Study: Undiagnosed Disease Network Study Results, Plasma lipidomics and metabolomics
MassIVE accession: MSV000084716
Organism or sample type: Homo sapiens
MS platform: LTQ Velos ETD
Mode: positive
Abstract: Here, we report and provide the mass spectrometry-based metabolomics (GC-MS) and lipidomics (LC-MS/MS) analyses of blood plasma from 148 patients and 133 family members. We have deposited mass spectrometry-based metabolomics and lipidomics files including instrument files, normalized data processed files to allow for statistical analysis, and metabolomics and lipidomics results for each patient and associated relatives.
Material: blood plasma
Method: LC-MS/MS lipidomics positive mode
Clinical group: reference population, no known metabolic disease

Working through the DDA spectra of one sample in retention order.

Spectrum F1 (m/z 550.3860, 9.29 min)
[104.1068, 460] <C5H14NO+>, [184.0733, 999] <C5H15NO4P+>, [258.1101, 30], [295.1942, 127] <C20H25NO+•>, [313.2051, 51], [367.3207, 31], [532.3759, 121] <C28H55NO6P+ (loss of H2O)>, [550.3889, 253] <precursor>
What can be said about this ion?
Level 3: LPC 20:1 | C28H56NO7P | [M+H]+.

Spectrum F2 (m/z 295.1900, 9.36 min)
[123.0765, 130], [137.0319, 87], [149.1173, 99] <C7H17O3+>, [207.1117, 109], [235.0894, 194], [237.0838, 144], [249.2444, 154], [253.2251, 70], [259.1919, 154], [277.1796, 999] <C17H25O3+ (loss of H2O)>
Annotation?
Ion formula C17H27O4+; adduct and structure open.

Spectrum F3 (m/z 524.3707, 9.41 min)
[104.1069, 462] <C5H14NO+>, [184.0733, 999] <C5H15NO4P+>, [341.3054, 36], [506.3607, 119] <C26H53NO6P+ (loss of H2O)>, [524.3708, 241] <precursor>
Annotation?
LPC 18:0, C26H54NO7P, [M+H]+; lysophosphatidylcholine by its class-specific fragments. The spectrum gives chain length, not branching or attachment site.

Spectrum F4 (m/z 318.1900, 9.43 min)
[95.0851, 71] <C7H11+>, [97.0645, 482] <C6H9O+>, [99.0438, 999] <C5H7O2+>, [101.0594, 156] <C5H9O2+>, [113.0597, 122] <C6H9O2+>, [115.0752, 334] <C6H11O2+>, [123.0805, 70] <C8H11O+>, [141.0911, 101] <C8H13O2+>, [157.0858, 627] <C8H13O3+>, [318.1893, 236] <precursor>
Best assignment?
Ion formula C15H28NO6+; adduct and structure open.

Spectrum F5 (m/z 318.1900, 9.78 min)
[95.0852, 66] <C7H11+>, [97.0645, 455] <C6H9O+>, [99.0438, 999] <C5H7O2+>, [101.0594, 154] <C5H9O2+>, [113.0596, 123] <C6H9O2+>, [115.0752, 388] <C6H11O2+>, [123.0807, 77] <C8H11O+>, [141.0907, 119] <C8H13O2+>, [157.0858, 577] <C8H13O3+>, [169.0863, 66] <C9H13O3+>
What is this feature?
Ion formula C15H28NO6+; adduct and structure open.

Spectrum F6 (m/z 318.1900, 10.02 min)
[97.0645, 425] <C6H9O+>, [99.0438, 999] <C5H7O2+>, [101.0595, 157] <C5H9O2+>, [109.0648, 67] <C7H9O+>, [113.0595, 107] <C6H9O2+>, [115.0752, 330] <C6H11O2+>, [123.0803, 86] <C8H11O+>, [141.0907, 73] <C8H13O2+>, [157.0859, 485] <C8H13O3+>, [318.1865, 69]
Identity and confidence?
Ion C15H28NO6+, likely [M+NH4]+ of C15H24O6; structure open.

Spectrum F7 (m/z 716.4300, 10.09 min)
[123.0801, 63] <C8H11O+>, [133.0860, 244], [135.0809, 94] <C9H11O+>, [137.0956, 66] <C9H13O+>, [149.0966, 76] <C10H13O+>, [151.0753, 413] <C9H11O2+>, [177.1125, 85], [184.0732, 999] <C5H15NO4P+>, [191.1432, 896] <C13H19O+>, [207.1378, 419] <C13H19O2+>
Annotation?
phosphatidylcholine; PC 32:9; C40H62NO8P; [M+H]+.

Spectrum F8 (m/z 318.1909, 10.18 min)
[95.0853, 55] <C7H11+>, [97.0646, 418] <C6H9O+>, [99.0439, 999] <C5H7O2+>, [101.0596, 146] <C5H9O2+>, [113.0598, 102] <C6H9O2+>, [115.0753, 345] <C6H11O2+>, [123.0804, 90] <C8H11O+>, [125.0596, 52] <C7H9O2+>, [141.0910, 54] <C8H13O2+>, [157.0860, 397] <C8H13O3+>
Annotation?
Ion formula C15H28NO6+; adduct and structure open.

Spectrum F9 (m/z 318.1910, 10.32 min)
[95.0853, 58] <C7H11+>, [97.0645, 413] <C6H9O+>, [99.0438, 999] <C5H7O2+>, [101.0595, 154] <C5H9O2+>, [113.0597, 106] <C6H9O2+>, [115.0752, 313] <C6H11O2+>, [123.0802, 98] <C8H11O+>, [141.0904, 63] <C8H13O2+>, [157.0858, 400] <C8H13O3+>, [169.0866, 55] <C9H13O3+>
What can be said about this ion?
Ion C15H28NO6+, likely [M+NH4]+ of C15H24O6; structure open.

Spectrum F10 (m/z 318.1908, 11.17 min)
[97.0645, 422] <C6H9O+>, [99.0438, 999] <C5H7O2+>, [101.0595, 154] <C5H9O2+>, [109.0647, 62] <C7H9O+>, [113.0596, 80] <C6H9O2+>, [115.0752, 336] <C6H11O2+>, [123.0803, 83] <C8H11O+>, [141.0911, 70] <C8H13O2+>, [157.0859, 408] <C8H13O3+>, [169.0863, 67] <C9H13O3+>
Which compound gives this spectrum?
Ion formula C15H28NO6+; adduct and structure open.

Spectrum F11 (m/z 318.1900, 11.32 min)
[97.0645, 415] <C6H9O+>, [99.0438, 999] <C5H7O2+>, [101.0594, 139] <C5H9O2+>, [113.0595, 112] <C6H9O2+>, [115.0752, 389] <C6H11O2+>, [123.0806, 72] <C8H11O+>, [141.0910, 75] <C8H13O2+>, [157.0859, 611] <C8H13O3+>, [169.0861, 63] <C9H13O3+>, [318.1905, 224] <precursor>
Annotation?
Ion formula C15H28NO6+; adduct and structure open.

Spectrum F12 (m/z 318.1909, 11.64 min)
[95.0852, 67] <C7H11+>, [97.0645, 420] <C6H9O+>, [99.0438, 999] <C5H7O2+>, [101.0595, 141] <C5H9O2+>, [109.0647, 49] <C7H9O+>, [113.0596, 103] <C6H9O2+>, [115.0752, 344] <C6H11O2+>, [123.0805, 80] <C8H11O+>, [141.0909, 70] <C8H13O2+>, [157.0859, 426] <C8H13O3+>
Identity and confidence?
Ion C15H28NO6+, likely [M+NH4]+ of C15H24O6; structure open.

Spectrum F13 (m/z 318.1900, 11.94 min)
[97.0645, 412] <C6H9O+>, [99.0438, 999] <C5H7O2+>, [101.0595, 139] <C5H9O2+>, [113.0599, 86] <C6H9O2+>, [115.0752, 339] <C6H11O2+>, [127.0752, 67] <C7H11O2+>, [141.0910, 78] <C8H13O2+>, [157.0859, 602] <C8H13O3+>, [169.0857, 71] <C9H13O3+>, [318.1892, 245] <precursor>
Annotation?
Ion formula C15H28NO6+; adduct and structure open.

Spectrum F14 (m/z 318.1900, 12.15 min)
[97.0645, 374] <C6H9O+>, [99.0438, 999] <C5H7O2+>, [101.0595, 149] <C5H9O2+>, [113.0596, 120] <C6H9O2+>, [115.0753, 375] <C6H11O2+>, [123.0804, 72] <C8H11O+>, [141.0909, 81] <C8H13O2+>, [157.0859, 624] <C8H13O3+>, [169.0862, 79] <C9H13O3+>, [318.1906, 289] <precursor>
What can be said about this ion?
Ion formula C15H28NO6+; adduct and structure open.

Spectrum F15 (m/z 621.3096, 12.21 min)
[215.1430, 221] <C15H19O+>, [223.0519, 356] <C11H12O3P+>, [271.2055, 389] <C19H27O+>, [279.1145, 433] <C15H20O3P+>, [335.1771, 245] <C19H28O3P+>, [433.1539, 239] <C19H31O7P2+>, [453.1229, 448] <C21H27O7P2+>, [509.1853, 999] <C25H35O7P2+>, [565.2479, 106] <C29H43O7P2+ (loss of C4H8)>, [621.3105, 914] <precursor>
Identity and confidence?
Ion C33H51O7P2+, likely [M+H]+ of C33H50O7P2; structure open. Likely class: Benzene and substituted derivatives.
Possible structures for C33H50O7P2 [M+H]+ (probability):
CC(C)(C)c1ccc(OP2OCC3(CO2)COP(=O)(Oc2ccc(C(C)(C)C)cc2C(C)(C)C)OC3)c(C(C)(C)C)c1 (30%)
CC(C)(C)c1ccc(OP2(=O)OCC3(CO2)COP(=O)(c2ccc(C(C)(C)C)cc2C(C)(C)C)OC3)c(C(C)(C)C)c1 (in silico) (4%)
something else (66%)

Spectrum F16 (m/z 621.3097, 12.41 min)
[215.1430, 224] <C15H19O+>, [223.0518, 356] <C11H12O3P+>, [271.2055, 391] <C19H27O+>, [279.1145, 461] <C15H20O3P+>, [335.1771, 258] <C19H28O3P+>, [433.1539, 218] <C19H31O7P2+>, [453.1228, 440] <C21H27O7P2+>, [509.1853, 999] <C25H35O7P2+>, [565.2479, 96] <C29H43O7P2+ (loss of C4H8)>, [621.3106, 849] <precursor>
Which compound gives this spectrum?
Ion C33H51O7P2+, likely [M+H]+ of C33H50O7P2; structure open. Likely class: Benzene and substituted derivatives.
Possible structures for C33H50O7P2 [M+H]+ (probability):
CC(C)(C)c1ccc(OP2OCC3(CO2)COP(=O)(Oc2ccc(C(C)(C)C)cc2C(C)(C)C)OC3)c(C(C)(C)C)c1 (30%)
CC(C)(C)c1ccc(OP2(=O)OCC3(CO2)COP(=O)(c2ccc(C(C)(C)C)cc2C(C)(C)C)OC3)c(C(C)(C)C)c1 (in silico) (4%)
something else (66%)

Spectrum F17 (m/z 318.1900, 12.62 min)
[95.0853, 81] <C7H11+>, [97.0646, 386] <C6H9O+>, [99.0438, 999] <C5H7O2+>, [101.0597, 121] <C5H9O2+>, [113.0595, 95] <C6H9O2+>, [115.0753, 380] <C6H11O2+>, [123.0804, 67] <C8H11O+>, [141.0912, 75] <C8H13O2+>, [157.0860, 570] <C8H13O3+>, [318.1894, 236] <precursor>
What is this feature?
Ion formula C15H28NO6+; adduct and structure open.

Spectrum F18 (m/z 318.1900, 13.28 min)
[95.0853, 69] <C7H11+>, [97.0645, 407] <C6H9O+>, [99.0438, 999] <C5H7O2+>, [101.0595, 141] <C5H9O2+>, [113.0596, 114] <C6H9O2+>, [115.0752, 366] <C6H11O2+>, [141.0911, 96] <C8H13O2+>, [157.0858, 583] <C8H13O3+>, [169.0851, 68] <C9H13O3+>, [318.1890, 203] <precursor>
Which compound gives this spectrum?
Ion formula C15H28NO6+; adduct and structure open.

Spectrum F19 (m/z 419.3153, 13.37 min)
[109.1010, 33], [123.0805, 75] <C8H11O+>, [123.1172, 31], [135.1173, 53] <C10H15+>, [149.0234, 999] <C8H5O3+>, [227.8072, 34], [315.1285, 34], [360.8409, 71], [369.8711, 33], [401.3009, 65]
Best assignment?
Ion formula C26H43O4+; adduct and structure open. Likely class: Benzene and substituted derivatives.

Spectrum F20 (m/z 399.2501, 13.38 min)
[98.9839, 82] <H4O4P+>, [101.0959, 120] <C6H13O+>, [111.0438, 65], [123.0415, 42], [124.9997, 59] <C2H6O4P+>, [143.0104, 191] <C2H8O5P+>, [199.0729, 999] <C6H16O5P+>, [267.1201, 65], [299.1617, 208] <C12H28O6P+>, [381.3149, 76]
Identity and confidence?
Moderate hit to Tri(butoxyethyl)phosphate, C(COP(=O)(OCCOCCCC)OCCOCCCC)OCCCC; C18H39O7P as [M+H]+. The formula is firmer than the structure. Class: Organic acids and derivatives / Organic phosphoric acids and derivatives.
